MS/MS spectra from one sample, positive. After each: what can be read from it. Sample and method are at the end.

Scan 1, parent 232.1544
- dominant (25-100%): 85.029 [C4H5O2+] / 86.097 [C5H12N+] / 232.154 [C11H22NO4+ precursor]
- intermediate (5-25%): 60.081 [C3H10N+] / 70.066 [C4H8N+] / 72.081 [C4H10N+] / 74.061 [C3H8NO+] / 84.081 [C5H10N+] / 173.081 [C8H13O4+]
- minor (0-5%): 55.055 / 56.050 / 56.965 / 57.034 / 67.055 / 69.070 / 71.050 / 79.055 / 84.045 / 84.960 / 86.032 / 86.061 / 87.100 / 91.055 / 93.070 / 99.045 / 105.070 / 114.092 / 118.086 [C5H12NO2+] / 129.102 / 132.102 / 134.081 / 142.086 / 144.102 / 214.107 / 214.143 / 216.123
acylcarnitine; CAR 4:0; C11H21NO4; [M+H]+. tR 0.9 min.

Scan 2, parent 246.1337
- dominant (25-100%): 70.066 [C4H8N+] / 72.081 [C4H10N+] / 84.081 [C5H10N+] / 85.029 [C4H5O2+] / 86.097 [C5H12N+] / 113.035 / 228.123 [C11H18NO4+] / 246.133 [C11H20NO5+ precursor]
- intermediate (5-25%): 55.055 [C4H7+] / 67.055 [C5H7+] / 69.071 [C5H9+] / 79.055 [C6H7+] / 81.070 [C6H9+] / 84.045 [C4H6NO+] / 84.960 / 88.040 [C3H6NO2+] / 91.055 [C7H7+] / 93.070 [C7H9+] / 95.086 [C7H11+] / 98.097 [C6H12N+] / 105.070 [C8H9+] / 119.085 [C9H11+] / 121.101 [C9H13+] / 129.102 / 132.102 [C6H14NO2+] / 141.102 / 142.032 / 156.102 [C8H14NO2+] / 158.996 / 166.086 [C9H12NO2+] / 172.952 / 187.108 / 188.925 / 201.123 / 212.091 [C10H14NO4+] / 230.138
Best ion formula, uncertain: C11H20NO5+. Another ion of the same compound would help confirm this. tR 0.8 min.

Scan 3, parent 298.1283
- dominant (25-100%): 91.055 [C7H7+] / 120.081 [C8H10N+] / 132.081 [C9H10N+] / 234.112 [C13H16NO3+] / 262.107 [C14H16NO4+] / 280.117 [C14H18NO5+]
- intermediate (5-25%): 55.055 [C4H7+] / 57.071 [C4H9+] / 67.055 [C5H7+] / 69.070 [C5H9+] / 70.066 [C4H8N+] / 71.086 [C5H11+] / 81.070 [C6H9+] / 83.086 [C6H11+] / 84.081 [C5H10N+] / 85.029 [C4H5O2+] / 87.032 / 93.070 [C7H9+] / 95.086 [C7H11+] / 97.101 [C7H13+] / 103.054 [C8H7+] / 105.070 [C8H9+] / 121.101 [C9H13+] / 130.065 [C9H8N+] / 131.058 / 136.062 [C4H10NO4+] / 144.081 [C10H10N+] / 156.080 [C11H10N+] / 166.072 [C5H12NO5+] / 198.091 [C13H12NO+] / 216.102 [C13H14NO2+] / 235.115 / 247.242 / 252.123 [C13H18NO4+] / 265.252 / 281.121
C14H20NO6+; most likely C14H19NO6 as [M+H]+. No structure assigned. tR 0.7 min.
Candidates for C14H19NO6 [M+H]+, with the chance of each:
- 0.24 O=C(O)C(Cc1ccccc1)NCC1(O)OCC(O)C1O
- 0.19 O=C(O)C(Cc1ccccc1)NCC(=O)C(O)C(O)CO
- 0.57 something else

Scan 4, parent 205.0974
- dominant (25-100%): 118.065 [C8H8N+] / 146.060 [C9H8NO+] / 188.070 [C11H10NO2+]
- intermediate (5-25%): 60.045 / 132.081 [C9H10N+] / 144.081 [C10H10N+] / 147.063 / 159.092 [C10H11N2+] / 170.060 [C11H8NO+] / 189.074
- minor (0-5%): 74.024 [C2H4NO2+] / 85.029 / 86.097 / 91.055 [C7H7+] / 115.054 [C9H7+] / 117.070 [C9H9+] / 119.068 / 130.065 [C9H8N+] / 132.102 / 142.065 [C10H8N+] / 143.073 / 145.084 / 160.075 [C10H10NO+] / 205.097 [C11H13N2O2+ precursor]
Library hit: Tryptophan; C11H12N2O2; [M+H]+; NC(Cc1c[nH]c2ccccc12)C(=O)O. The spectrum does not separate it from O=C(O)CNCc1c[nH]c2ccccc12. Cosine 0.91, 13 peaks. tR 0.8 min.

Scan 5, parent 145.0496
- dominant (25-100%): 71.050 [C4H7O+] / 99.044 [C5H7O2+]
- intermediate (5-25%): 53.039 [C4H5+] / 57.034 [C3H5O+] / 81.034 [C5H5O+] / 84.045 / 84.081 / 85.029 [C4H5O2+] / 98.060 / 100.048 / 127.039 [C6H7O3+] / 145.049 [C6H9O4+ precursor]
- minor (0-5%): 55.019 / 55.055 / 70.066 / 72.081 / 82.066 / 83.050 / 84.960 / 86.061 / 98.097 / 100.076 / 110.060 / 118.065 / 121.966 / 122.019 / 128.042 / 128.070 / 130.050 / 130.087 / 143.033
Ion formula C6H9O4+; adduct and structure open. tR 0.7 min.

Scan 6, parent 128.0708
- dominant (25-100%): 71.050 [C4H7O+] / 82.066 [C5H8N+] / 84.045 [C4H6NO+] / 128.071 [C6H10NO2+ precursor]
- intermediate (5-25%): 53.039 [C4H5+] / 55.019 [C3H3O+] / 55.055 [C4H7+] / 56.050 [C3H6N+] / 57.034 [C3H5O+] / 81.034 [C5H5O+] / 83.050 [C5H7O+] / 84.081 [C5H10N+] / 86.060 [C4H8NO+] / 99.044 [C5H7O2+] / 100.076 [C5H10NO+] / 109.029 / 110.024 / 110.060 [C6H8NO+] / 126.055
- minor (0-5%): 57.045 / 70.066 / 80.050 [C5H6N+] / 83.061 / 97.008
Ion formula C6H10NO2+; adduct and structure open. tR 0.9 min.

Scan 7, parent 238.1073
- dominant (25-100%): 57.071 [C4H9+] / 67.055 [C5H7+] / 69.071 [C5H9+] / 70.066 [C4H8N+] / 81.070 [C6H9+] / 84.081 [C5H10N+] / 86.097 [C5H12N+] / 89.060 [C4H9O2+] / 95.086 [C7H11+] / 120.081 [C8H10N+] / 154.941 / 166.086 [C9H12NO2+] / 172.953 / 192.065 [C10H10NO3+] / 192.102 [C11H14NO2+] / 213.941 / 238.106 [C12H16NO4+ precursor]
- intermediate (5-25%): 55.055 [C4H7+] / 55.935 / 71.086 [C5H11+] / 72.081 [C4H10N+] / 79.055 [C6H7+] / 83.086 [C6H11+] / 84.045 [C4H6NO+] / 91.054 [C7H7+] / 93.070 [C7H9+] / 105.070 [C8H9+] / 109.101 [C8H13+] / 120.102 / 132.081 [C9H10N+] / 133.086 [C6H13O3+] / 136.076 [C8H10NO+] / 146.060 [C9H8NO+] / 188.924 / 190.925 / 193.930
C12H16NO4+; most likely C12H15NO4 as [M+H]+. No structure assigned. tR 0.8 min.
Candidates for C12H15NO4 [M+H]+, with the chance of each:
- 0.21 N-lactoyl-phenylalanine, CC(O)C(=O)NC(Cc1ccccc1)C(=O)O
- 0.07 3-hydroxypropionyl phenylalanine, O=C(CCO)NC(Cc1ccccc1)C(=O)O
- 0.72 something else

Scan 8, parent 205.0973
- dominant (25-100%): 118.065 [C8H8N+] / 146.060 [C9H8NO+] / 188.070 [C11H10NO2+]
- intermediate (5-25%): 60.045 / 132.081 [C9H10N+] / 144.081 [C10H10N+] / 147.063 / 159.091 [C10H11N2+] / 170.060 [C11H8NO+] / 189.074
- minor (0-5%): 74.024 [C2H4NO2+] / 115.054 [C9H7+] / 117.070 [C9H9+] / 119.069 / 130.065 [C9H8N+] / 142.065 [C10H8N+] / 143.073 / 145.084 / 160.076 [C10H10NO+] / 205.096 [C11H13N2O2+ precursor]
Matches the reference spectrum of Tryptophan. Formula C11H12N2O2, ion [M+H]+, structure NC(Cc1c[nH]c2ccccc12)C(=O)O. Alternative with the same formula: O=C(O)CNCc1c[nH]c2ccccc12. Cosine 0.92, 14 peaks. tR 1.0 min.

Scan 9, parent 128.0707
- dominant (25-100%): 82.066 [C5H8N+] / 84.045 [C4H6NO+] / 128.070 [C6H10NO2+ precursor]
- intermediate (5-25%): 53.039 [C4H5+] / 55.019 [C3H3O+] / 55.055 [C4H7+] / 57.034 [C3H5O+] / 71.050 [C4H7O+] / 81.034 [C5H5O+] / 83.050 [C5H7O+] / 84.081 [C5H10N+] / 86.060 [C4H8NO+] / 99.044 [C5H7O2+] / 100.076 [C5H10NO+] / 109.028 / 110.024 / 110.060 [C6H8NO+] / 126.055
- minor (0-5%): 56.050 [C3H6N+] / 70.066 / 80.050 [C5H6N+] / 83.069 / 109.040
Ion formula C6H10NO2+; adduct and structure open. tR 0.7 min.

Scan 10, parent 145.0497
- dominant (25-100%): 71.050 [C4H7O+] / 99.044 [C5H7O2+]
- intermediate (5-25%): 53.039 [C4H5+] / 81.034 [C5H5O+] / 84.045 / 85.029 [C4H5O2+] / 86.097 / 98.060 / 100.048 / 127.039 [C6H7O3+] / 145.049 [C6H9O4+ precursor]
- minor (0-5%): 55.019 [C3H3O+] / 57.034 [C3H5O+] / 69.034 / 70.066 / 72.053 / 72.081 / 83.050 / 84.081 / 84.960 / 86.060 / 98.097 / 100.076 / 101.023 / 118.065 / 121.966 / 122.019 / 128.071 / 143.034
Ion formula C6H9O4+; adduct and structure open. tR 0.9 min.

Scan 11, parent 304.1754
- dominant (25-100%): 85.029 [C4H5O2+] / 125.060 [C7H9O2+] / 304.175 [C14H26NO6+ precursor]
- intermediate (5-25%): 60.081 [C3H10N+] / 69.070 [C5H9+] / 70.066 [C4H8N+] / 86.097 [C5H12N+] / 97.065 [C6H9O+] / 113.060 [C6H9O2+] / 115.075 [C6H11O2+] / 143.070 [C7H11O3+] / 144.102 [C7H14NO2+] / 161.081 [C7H13O4+] / 227.091 [C11H15O5+] / 245.101 [C11H17O6+]
- minor (0-5%): 57.034 / 67.055 / 72.081 / 73.065 [C4H9O+] / 79.055 / 81.070 / 84.045 / 84.081 [C5H10N+] / 86.032 / 91.055 [C7H7+] / 93.070 / 95.086 / 107.086 / 119.086 / 121.101 / 126.063 / 127.050 / 129.102 / 132.102 / 144.073 / 246.087
Level 3: CAR 7:1;O2 | C14H25NO6 | [M+H]+. tR 0.9 min.

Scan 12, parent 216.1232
- dominant (25-100%): 70.066 [C4H8N+] / 72.081 [C4H10N+] / 84.081 [C5H10N+] / 86.097 [C5H12N+] / 194.943 / 198.112 [C10H16NO3+] / 200.128 / 216.123 [C10H18NO4+ precursor]
- intermediate (5-25%): 55.055 [C4H7+] / 56.965 / 67.055 [C5H7+] / 69.070 [C5H9+] / 70.023 / 71.050 [C4H7O+] / 81.034 [C5H5O+] / 81.070 [C6H9+] / 83.050 [C5H7O+] / 84.045 [C4H6NO+] / 84.960 / 85.029 [C4H5O2+] / 86.060 [C4H8NO+] / 91.055 [C7H7+] / 95.086 [C7H11+] / 105.070 [C8H9+] / 112.112 [C7H14N+] / 114.055 [C5H8NO2+] / 116.070 [C5H10NO2+] / 126.091 [C7H12NO+] / 128.071 [C6H10NO2+] / 129.102 / 132.102 [C6H14NO2+] / 154.942 / 170.117 [C9H16NO2+] / 172.133 [C9H18NO2+] / 172.952 / 214.144
C10H18NO4+; most likely C10H17NO4 as [M+H]+. No structure assigned. tR 0.9 min.
Candidates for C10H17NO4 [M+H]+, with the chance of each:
- 0.07 1-(2-hydroxy-3-methylbutanoyl)pyrrolidine-2-carboxylic acid, CC(C)C(O)C(=O)N1CCCC1C(=O)O
- 0.03 3-methyl-2-(4-oxopentanoylamino)butanoic acid, CC(=O)CCC(=O)NC(C(=O)O)C(C)C
- 0.90 something else

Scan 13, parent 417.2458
- dominant (25-100%): 70.066 [C4H8N+] / 86.097 [C5H12N+] / 417.245 [C17H33N6O6+ precursor]
- intermediate (5-25%): 60.045 [C2H6NO+] / 60.056 / 69.070 [C5H9+] / 72.081 [C4H10N+] / 84.045 [C4H6NO+] / 84.081 [C5H10N+] / 112.087 [C5H10N3+] / 116.071 [C5H10NO2+] / 129.102 [C6H13N2O+] / 156.112 / 158.092 [C6H12N3O2+] / 175.119 [C6H15N4O2+]
- minor (0-5%): 56.050 / 74.061 / 81.034 / 87.100 / 102.055 [C4H8NO2+] / 110.071 / 112.051 / 115.087 / 127.032 / 130.050 / 130.086 / 130.097 / 132.102 / 136.062 [C5H6N5+] / 143.118 / 147.113 / 173.128 / 197.128 / 225.124 / 271.176 [C12H23N4O3+] / 399.233
C17H33N6O6+; most likely C17H32N6O6 as [M+H]+. No structure assigned. tR 0.8 min.

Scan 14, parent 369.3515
- dominant (25-100%): 67.055 [C5H7+] / 81.070 [C6H9+] / 95.086 [C7H11+] / 105.070 [C8H9+] / 109.101 [C8H13+] / 135.117 [C10H15+] / 147.117 [C11H15+] / 161.132 [C12H17+] / 369.351 [C27H45+ precursor]
- intermediate (5-25%): 55.055 [C4H7+] / 57.071 [C4H9+] / 69.070 [C5H9+] / 70.066 / 71.086 [C5H11+] / 79.055 [C6H7+] / 83.086 [C6H11+] / 88.022 / 91.054 [C7H7+] / 93.070 [C7H9+] / 97.101 [C7H13+] / 107.086 [C8H11+] / 111.117 [C8H15+] / 119.086 [C9H11+] / 121.101 [C9H13+] / 123.117 [C9H15+] / 133.101 [C10H13+] / 149.133 [C11H17+] / 159.117 [C12H15+] / 175.148 [C13H19+] / 189.163 [C14H21+] / 191.048 / 203.180 [C15H23+] / 215.179 [C16H23+] / 233.226 [C17H29+] / 243.211 [C18H27+] / 259.242 [C19H31+]
Formula only (level 4): ion C27H45+; adduct uncertain. tR 0.9 min.

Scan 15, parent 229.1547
- dominant (25-100%): 70.066 [C4H8N+] / 85.029 [C4H5O2+] / 86.097 [C5H12N+] / 116.071 [C5H10NO2+] / 127.032 / 172.952 / 229.155 [C11H21N2O3+ precursor]
- intermediate (5-25%): 55.055 [C4H7+] / 56.965 / 60.045 [C2H6NO+] / 60.082 [C3H10N+] / 67.055 [C5H7+] / 69.070 [C5H9+] / 72.081 [C4H10N+] / 81.034 [C5H5O+] / 81.070 [C6H9+] / 84.045 [C4H6NO+] / 84.081 [C5H10N+] / 86.060 [C4H8NO+] / 96.081 [C6H10N+] / 105.070 [C8H9+] / 109.101 [C8H13+] / 110.072 / 113.964 / 118.086 [C5H12NO2+] / 129.102 [C6H13N2O+] / 136.931 / 142.086 [C7H12NO2+] / 154.942 / 156.078 / 171.065 / 182.096 / 186.105 / 189.007 / 190.963 / 207.024
Ion formula C11H21N2O3+; adduct and structure open. Likely class: Carboxylic acids and derivatives. tR 0.8 min.
Candidates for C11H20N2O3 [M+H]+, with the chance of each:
- 0.16 Leucylproline, CC(C)CC(N)C(=O)N1CCCC1C(=O)O
- 0.84 something else

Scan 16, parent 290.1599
- dominant (25-100%): 85.029 [C4H5O2+] / 268.891 / 290.159 [C13H24NO6+ precursor]
- intermediate (5-25%): 55.055 [C4H7+] / 60.081 [C3H10N+] / 70.066 [C4H8N+] / 72.081 [C4H10N+] / 83.050 [C5H7O+] / 84.045 [C4H6NO+] / 84.081 [C5H10N+] / 86.097 [C5H12N+] / 101.024 [C4H5O3+] / 101.060 [C5H9O2+] / 111.044 [C6H7O2+] / 127.039 [C6H7O3+] / 129.055 [C6H9O3+] / 159.027 / 188.924 / 213.075 [C10H13O5+] / 231.086 [C10H15O6+] / 250.880 / 261.054 / 288.203
- minor (0-5%): 56.966 / 57.034 [C3H5O+] / 69.071 [C5H9+] / 74.061 / 93.070 [C7H9+] / 95.086 [C7H11+] / 105.070 / 116.071 / 120.081 [C8H10N+] / 129.102 / 143.117 / 147.065 [C6H11O4+] / 172.952
[M+H]+ of CAR 6:1;O2, C13H23NO6 (rule-based lipid annotation). tR 0.8 min.

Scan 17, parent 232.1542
- dominant (25-100%): 72.081 [C4H10N+] / 85.029 [C4H5O2+] / 86.097 [C5H12N+] / 232.154 [C11H22NO4+ precursor]
- intermediate (5-25%): 55.055 [C4H7+] / 56.050 [C3H6N+] / 60.081 [C3H10N+] / 70.066 [C4H8N+] / 74.061 [C3H8NO+] / 84.081 [C5H10N+] / 86.032 / 116.071 [C5H10NO2+] / 134.081 [C5H12NO3+] / 173.081 [C8H13O4+] / 214.107
- minor (0-5%): 56.965 / 57.034 / 67.055 / 69.070 [C5H9+] / 71.050 [C4H7O+] / 79.055 / 81.034 [C5H5O+] / 81.070 / 84.045 / 86.061 / 91.055 [C7H7+] / 93.070 / 99.044 / 105.070 [C8H9+] / 118.086 / 120.081 / 142.087 / 144.102 / 214.144 / 215.139 / 216.124
CAR 4:0, C11H21NO4, [M+H]+; acylcarnitine by its class-specific fragments. tR 0.7 min.

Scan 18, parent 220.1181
- dominant (25-100%): 90.055 [C3H8NO2+] / 172.952 / 202.107 [C9H16NO4+] / 220.117 [C9H18NO5+ precursor]
- intermediate (5-25%): 57.071 [C4H9+] / 59.050 [C3H7O+] / 60.045 / 67.055 [C5H7+] / 69.071 [C5H9+] / 70.029 [C3H4NO+] / 72.045 [C3H6NO+] / 72.081 / 85.065 [C5H9O+] / 86.097 [C5H12N+] / 95.050 [C6H7O+] / 98.024 [C4H4NO2+] / 103.076 [C5H11O2+] / 116.034 [C4H6NO3+] / 124.076 [C7H10NO+] / 132.102 / 136.931 / 142.086 [C7H12NO2+] / 154.942 / 175.086 / 184.097 [C9H14NO3+] / 190.963
- minor (0-5%): 56.965 / 73.029 [C3H5O2+] / 81.070 / 104.107 / 113.059 [C6H9O2+] / 158.060 / 160.096 [C7H14NO3+] / 173.128 / 195.969 / 200.128
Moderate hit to pantothenic acid, CC(C)(CO)C(O)C(=O)NCCC(=O)O; C9H17NO5 as [M+H]+. The formula is firmer than the structure. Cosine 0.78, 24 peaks. tR 0.8 min.

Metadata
Organism or sample type: Mus musculus
MS platform: Q Exactive Plus
Study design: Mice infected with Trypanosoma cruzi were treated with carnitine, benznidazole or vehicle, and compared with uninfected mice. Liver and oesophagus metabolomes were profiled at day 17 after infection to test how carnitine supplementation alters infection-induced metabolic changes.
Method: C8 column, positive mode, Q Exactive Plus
Time: 17 days after infection
Strain: C3H/HeJ
Treatment: infected, vehicle (water)
Health: acute Chagas disease
Material: liver
Project: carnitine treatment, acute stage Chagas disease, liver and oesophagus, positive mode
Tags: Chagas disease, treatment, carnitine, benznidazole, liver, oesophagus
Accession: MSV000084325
